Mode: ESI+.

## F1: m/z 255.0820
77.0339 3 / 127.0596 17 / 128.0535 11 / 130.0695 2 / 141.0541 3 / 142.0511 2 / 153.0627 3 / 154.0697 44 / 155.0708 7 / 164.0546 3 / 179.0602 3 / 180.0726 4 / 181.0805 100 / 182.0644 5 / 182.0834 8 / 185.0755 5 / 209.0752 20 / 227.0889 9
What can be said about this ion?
Level 4: C11H14N2O3S | [M+H]+. RT = 1.9 min.
Peak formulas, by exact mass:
m/z 128.0535 C6H10NS+ (C5H5NO3 lost)
m/z 154.0697 C8H12NS+ (C3H3NO3 lost)
m/z 181.0805 C9H13N2S+ (C2H2O3 lost)
m/z 182.0644 C9H12NOS+ (C2H3NO2 lost)
m/z 185.0755 C8H13N2OS+ (C3H2O2 lost)
m/z 209.0752 C10H13N2OS+ (CH2O2 lost)

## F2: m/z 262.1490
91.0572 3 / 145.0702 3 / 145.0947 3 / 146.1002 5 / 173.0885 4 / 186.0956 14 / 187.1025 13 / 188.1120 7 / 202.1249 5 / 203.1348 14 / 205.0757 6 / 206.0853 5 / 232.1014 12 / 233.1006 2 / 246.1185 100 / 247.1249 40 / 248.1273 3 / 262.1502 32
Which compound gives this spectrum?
Formula C12H23NO3S ([M+H]+), rings plus double bonds: 2. No structure assigned. RT = 2.8 min.
Peak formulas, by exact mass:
m/z 146.1002 C7H16NS+ (C5H8O3 lost)
m/z 186.0956 C9H16NOS+ (C3H8O2 lost)
m/z 188.1120 C9H18NOS+ (C3H6O2 lost)
m/z 206.0853 C8H16NO3S+ (C4H8 lost)
m/z 232.1014 C10H18NO3S+ (C2H6 lost)
m/z 246.1185 C11H20NO3S+ (CH4 lost)
m/z 262.1502 C12H24NO3S+ precursor

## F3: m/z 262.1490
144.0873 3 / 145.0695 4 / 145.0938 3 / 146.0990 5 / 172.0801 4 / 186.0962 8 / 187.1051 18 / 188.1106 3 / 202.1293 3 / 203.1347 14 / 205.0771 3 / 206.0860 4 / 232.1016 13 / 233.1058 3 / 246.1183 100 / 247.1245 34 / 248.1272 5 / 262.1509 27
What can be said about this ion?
Formula C12H23NO3S ([M+H]+), rings plus double bonds: 2. No structure assigned. RT = 2.8 min.
Peak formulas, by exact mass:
m/z 186.0962 C9H16NOS+ (C3H8O2 lost)
m/z 232.1016 C10H18NO3S+ (C2H6 lost)
m/z 246.1183 C11H20NO3S+ (CH4 lost)
m/z 262.1509 C12H24NO3S+ precursor

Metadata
Organism: Burkholderia glumae
Mass spectrometer: Xevo G2 Q-Tof
Study design: Bacillus velezensis was grown alone and in co-culture with the pathogens Burkholderia glumae, Gaeumannomyces graminis and Rhizoctonia solani on LB or PDA. Extracts from monocultures, co-culture zones and interaction zones were compared with medium blanks to study metabolites produced during antagonism.
Preparation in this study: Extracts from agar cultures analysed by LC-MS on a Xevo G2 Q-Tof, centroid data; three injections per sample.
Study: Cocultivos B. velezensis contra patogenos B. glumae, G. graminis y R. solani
